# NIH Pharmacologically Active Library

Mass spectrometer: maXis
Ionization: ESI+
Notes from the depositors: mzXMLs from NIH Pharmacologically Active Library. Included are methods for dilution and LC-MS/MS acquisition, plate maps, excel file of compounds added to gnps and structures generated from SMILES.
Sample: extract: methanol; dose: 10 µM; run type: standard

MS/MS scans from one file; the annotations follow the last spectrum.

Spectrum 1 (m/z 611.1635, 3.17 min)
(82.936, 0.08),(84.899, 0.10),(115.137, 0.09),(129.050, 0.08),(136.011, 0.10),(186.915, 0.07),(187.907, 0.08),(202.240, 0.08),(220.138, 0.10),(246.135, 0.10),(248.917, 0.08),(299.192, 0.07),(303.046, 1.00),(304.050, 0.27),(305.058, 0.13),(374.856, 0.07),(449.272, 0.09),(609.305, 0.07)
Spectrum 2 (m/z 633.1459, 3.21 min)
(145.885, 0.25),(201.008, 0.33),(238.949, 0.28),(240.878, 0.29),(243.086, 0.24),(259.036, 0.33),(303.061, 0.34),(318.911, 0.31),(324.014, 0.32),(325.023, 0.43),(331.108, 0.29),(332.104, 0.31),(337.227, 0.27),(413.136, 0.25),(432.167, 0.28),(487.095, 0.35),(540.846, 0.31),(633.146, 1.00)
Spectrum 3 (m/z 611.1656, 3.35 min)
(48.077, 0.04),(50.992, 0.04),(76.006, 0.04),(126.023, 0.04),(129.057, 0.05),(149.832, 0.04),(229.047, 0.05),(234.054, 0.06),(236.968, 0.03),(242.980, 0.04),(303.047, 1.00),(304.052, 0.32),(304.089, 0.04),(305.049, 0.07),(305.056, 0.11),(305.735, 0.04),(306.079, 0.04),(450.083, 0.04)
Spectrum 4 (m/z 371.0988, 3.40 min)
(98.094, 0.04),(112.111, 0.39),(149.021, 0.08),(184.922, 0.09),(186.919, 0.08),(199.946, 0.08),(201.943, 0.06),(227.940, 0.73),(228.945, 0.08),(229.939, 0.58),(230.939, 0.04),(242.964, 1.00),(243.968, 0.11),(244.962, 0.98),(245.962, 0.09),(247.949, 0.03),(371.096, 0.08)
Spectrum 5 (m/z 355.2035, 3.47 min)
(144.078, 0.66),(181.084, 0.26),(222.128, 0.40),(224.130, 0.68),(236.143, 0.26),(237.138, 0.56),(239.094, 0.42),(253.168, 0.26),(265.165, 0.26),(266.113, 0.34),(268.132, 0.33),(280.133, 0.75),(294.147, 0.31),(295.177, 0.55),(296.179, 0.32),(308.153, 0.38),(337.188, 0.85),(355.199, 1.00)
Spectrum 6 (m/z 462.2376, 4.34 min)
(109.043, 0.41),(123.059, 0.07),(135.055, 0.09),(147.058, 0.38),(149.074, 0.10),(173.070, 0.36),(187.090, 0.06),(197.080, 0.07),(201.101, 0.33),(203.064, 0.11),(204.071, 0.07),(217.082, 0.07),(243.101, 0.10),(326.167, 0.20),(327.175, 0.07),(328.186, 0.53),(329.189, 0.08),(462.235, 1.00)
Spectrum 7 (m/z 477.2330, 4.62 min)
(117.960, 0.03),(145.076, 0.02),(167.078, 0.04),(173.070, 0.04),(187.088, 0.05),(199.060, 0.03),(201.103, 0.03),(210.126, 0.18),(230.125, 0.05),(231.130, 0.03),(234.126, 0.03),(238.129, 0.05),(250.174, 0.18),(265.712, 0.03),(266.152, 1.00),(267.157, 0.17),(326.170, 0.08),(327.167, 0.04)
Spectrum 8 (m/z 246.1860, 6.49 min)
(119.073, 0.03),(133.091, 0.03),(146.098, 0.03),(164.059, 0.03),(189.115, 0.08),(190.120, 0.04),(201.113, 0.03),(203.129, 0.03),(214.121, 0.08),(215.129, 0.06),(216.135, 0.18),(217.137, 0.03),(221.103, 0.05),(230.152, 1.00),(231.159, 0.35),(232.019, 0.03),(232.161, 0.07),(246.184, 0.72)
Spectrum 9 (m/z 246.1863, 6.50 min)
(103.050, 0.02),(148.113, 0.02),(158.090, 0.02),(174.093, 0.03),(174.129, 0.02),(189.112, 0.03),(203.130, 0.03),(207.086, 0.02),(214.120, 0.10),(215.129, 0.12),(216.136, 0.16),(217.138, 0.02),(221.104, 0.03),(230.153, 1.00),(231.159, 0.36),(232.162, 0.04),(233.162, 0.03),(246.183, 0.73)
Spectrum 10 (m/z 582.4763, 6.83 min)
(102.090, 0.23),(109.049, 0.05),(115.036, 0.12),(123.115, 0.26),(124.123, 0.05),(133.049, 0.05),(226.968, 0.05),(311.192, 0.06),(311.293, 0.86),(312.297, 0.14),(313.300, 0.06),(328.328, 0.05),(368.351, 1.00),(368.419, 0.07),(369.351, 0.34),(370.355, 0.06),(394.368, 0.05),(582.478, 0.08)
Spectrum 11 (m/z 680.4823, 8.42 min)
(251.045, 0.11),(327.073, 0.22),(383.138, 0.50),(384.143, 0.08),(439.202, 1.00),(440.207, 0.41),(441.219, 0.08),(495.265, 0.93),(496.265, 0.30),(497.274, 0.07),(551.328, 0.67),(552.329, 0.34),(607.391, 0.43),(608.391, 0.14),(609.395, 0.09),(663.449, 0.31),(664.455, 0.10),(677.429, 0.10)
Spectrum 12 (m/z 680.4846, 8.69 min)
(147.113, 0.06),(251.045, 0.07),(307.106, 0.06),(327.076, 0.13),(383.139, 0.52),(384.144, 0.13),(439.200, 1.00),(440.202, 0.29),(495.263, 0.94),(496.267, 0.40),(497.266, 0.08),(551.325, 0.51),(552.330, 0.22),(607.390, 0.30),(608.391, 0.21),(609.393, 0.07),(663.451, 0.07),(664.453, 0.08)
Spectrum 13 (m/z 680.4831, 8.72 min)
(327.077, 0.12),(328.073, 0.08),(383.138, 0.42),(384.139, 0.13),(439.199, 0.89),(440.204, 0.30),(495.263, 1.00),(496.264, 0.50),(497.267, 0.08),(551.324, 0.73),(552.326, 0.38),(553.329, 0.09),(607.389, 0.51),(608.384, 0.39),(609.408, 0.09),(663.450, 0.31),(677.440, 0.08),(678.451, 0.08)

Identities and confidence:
1 (611.1635): The ion is C27H31O16+. Likely class: Flavonoids. Estimated probability 0.97.
2 (633.1459): The ion is C27H30NaO16+. This ion alone may not settle the call.
Fragment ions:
- 633.146: precursor
- 238.949: CH3O14+
3 (611.1656): The ion is C27H31O16+. Likely class: Flavonoids. Estimated probability 0.95.
Fragment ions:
- 303.047: C15H11O7+
- 229.047: C13H9O4+
4 (371.0988): Best structure, with high confidence: Remoxipride, CCN1CCCC1CNC(=O)c1c(OC)ccc(Br)c1OC (C16H23BrN2O3, [M+H]+). Likely class: Benzene and substituted derivatives. Estimated probability 1.00.
Chance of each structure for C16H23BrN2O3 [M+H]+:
- Remoxipride, CCN1CCCC1CNC(=O)c1c(OC)ccc(Br)c1OC, p=1.00
- other, p=0.00
Fragment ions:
- 371.096: precursor
- 242.964: C9H8BrO3+ (*C(=O)c1c(OC)ccc(Br)c1OC)
- 149.021: C8H5O3+
- 112.111: C7H14N+ (*CC1CCCN1CC)
- 98.094: C6H12N+ (*C1CCCN1CC)
5 (355.2035): The ion is C21H27N2O3+.
Fragment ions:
- 355.199: precursor
- 337.188: C21H25N2O2+ (H2O lost)
- 295.177: C19H23N2O+ (C2H4O2 lost)
- 294.147: C19H20NO2+ (C2H7NO lost)
- 280.133: C18H18NO2+ (C3H9NO lost)
- 268.132: C17H18NO2+ (C4H9NO lost)
- 253.168: C17H21N2+
- 237.138: C16H17N2+
- 236.143: C17H18N+
- 222.128: C16H16N+
- 181.084: C10H13O3+
6 (462.2376): Best structure, with high confidence: pimozide, O=c1[nH]c2ccccc2n1C1CCN(CCCC(c2ccc(F)cc2)c2ccc(F)cc2)CC1 (C28H29F2N3O, [M+H]+). Likely class: Benzene and substituted derivatives. Estimated probability 0.96.
Chance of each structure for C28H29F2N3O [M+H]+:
- pimozide, O=c1[nH]c2ccccc2n1C1CCN(CCCC(c2ccc(F)cc2)c2ccc(F)cc2)CC1, p=0.96
- other, p=0.04
Fragment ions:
- 462.235: precursor
- 328.186: C21H24F2N+ (*C1CCN(CCCC(c2ccc(F)cc2)c2ccc(F)cc2)CC1)
- 327.175: C24H23O+
- 217.082: C14H11F2+ (*CC(c1ccc(F)cc1)c1ccc(F)cc1)
- 203.064: C13H9F2+ (*C(c1ccc(F)cc1)c1ccc(F)cc1)
- 201.101: C12H13N2O+
- 187.090: C13H12F+
- 173.070: C10H9N2O+
- 149.074: C10H10F+
- 135.055: C7H7N2O+ (*n1c(=O)[nH]c2ccccc21)
- 123.059: C8H8F+
- 109.043: C7H6F+ fluorobenzyl
7 (477.2330): Best structure, with high confidence: Loperamide, CN(C)C(=O)C(CCN1CCC(O)(c2ccc(Cl)cc2)CC1)(c1ccccc1)c1ccccc1 (C29H33ClN2O2, [M+H]+). Likely class: Benzene and substituted derivatives. Estimated probability 0.92.
Chance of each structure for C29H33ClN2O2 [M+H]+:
- Loperamide, CN(C)C(=O)C(CCN1CCC(O)(c2ccc(Cl)cc2)CC1)(c1ccccc1)c1ccccc1, p=0.92
- other, p=0.08
Fragment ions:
- 266.152: C18H20NO+ (*CCC(C(=O)N(C)C)(c1ccccc1)c1ccccc1)
- 173.070: C10H9N2O+
8 (246.1860): Likely formula C16H23NO ([M+H]+, ion C16H24NO+).
Chance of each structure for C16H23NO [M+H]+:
- 5,7-ditert-butyl-2-methyl-1,3-benzoxazole, Cc1nc2cc(C(C)(C)C)cc(C(C)(C)C)c2o1, p=0.33
- 6,8-ditert-butyl-2H-pyrano[2,3-c]pyridine, CC(C)(C)c1cc2c(c(C(C)(C)C)n1)OCC=C2, p=0.04
- other, p=0.63
Fragment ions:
- 246.184: precursor
- 230.152: C15H20NO+ (CH4 lost)
- 216.135: C14H18NO+ (C2H6 lost)
9 (246.1863): Likely formula C16H23NO ([M+H]+, ion C16H24NO+). Estimated probability 0.92.
Chance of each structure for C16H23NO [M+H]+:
- 5,7-ditert-butyl-2-methyl-1,3-benzoxazole, Cc1nc2cc(C(C)(C)C)cc(C(C)(C)C)c2o1, p=0.33
- 6,8-ditert-butyl-2H-pyrano[2,3-c]pyridine, CC(C)(C)c1cc2c(c(C(C)(C)C)n1)OCC=C2, p=0.04
- other, p=0.63
Fragment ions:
- 246.183: precursor
- 230.153: C15H20NO+ (CH4 lost)
- 216.136: C14H18NO+ (C2H6 lost)
10 (582.4763): The ion is C34H64NO6+.
Fragment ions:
- 582.478: precursor
- 394.368: C25H48NO2+
- 368.351: C23H46NO2+
- 311.293: C20H39O2+
- 133.049: C5H9O4+
- 123.115: C9H15+
- 109.049: C3H9O4+
- 102.090: C5H12NO+
11 (680.4823): The ion is C42H67NO4P+. Likely class: Organic phosphoric acids and derivatives.
Fragment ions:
- 663.449: C42H64O4P+ (NH3 lost)
- 608.391: C37H55NO4P+ (C5H12 lost)
- 607.391: C38H56O4P+ (C4H11N lost)
- 551.328: C34H48O4P+
- 496.265: C29H39NO4P+
- 495.265: C30H40O4P+
- 441.219: C26H34O4P+
- 439.202: C26H32O4P+
- 383.138: C22H24O4P+
- 251.045: C12H12O4P+
12 (680.4846): The ion is C42H67NO4P+. Likely class: Organic phosphoric acids and derivatives.
Fragment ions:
- 664.453: C41H63NO4P+ (CH4 lost)
- 663.451: C42H64O4P+ (NH3 lost)
- 608.391: C37H55NO4P+ (C5H12 lost)
- 607.390: C38H56O4P+ (C4H11N lost)
- 551.325: C34H48O4P+
- 495.263: C30H40O4P+
- 439.200: C26H32O4P+
- 383.139: C22H24O4P+
- 307.106: C16H20O4P+
- 251.045: C12H12O4P+
13 (680.4831): The ion is C42H67NO4P+. Likely class: Organic phosphoric acids and derivatives. Estimated probability 0.94.
Fragment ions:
- 663.450: C42H64O4P+ (NH3 lost)
- 609.408: C38H58O4P+ (C4H9N lost)
- 608.384: C37H55NO4P+ (C5H12 lost)
- 607.389: C38H56O4P+ (C4H11N lost)
- 552.326: C33H47NO4P+
- 551.324: C34H48O4P+
- 495.263: C30H40O4P+
- 439.199: C26H32O4P+
- 383.138: C22H24O4P+
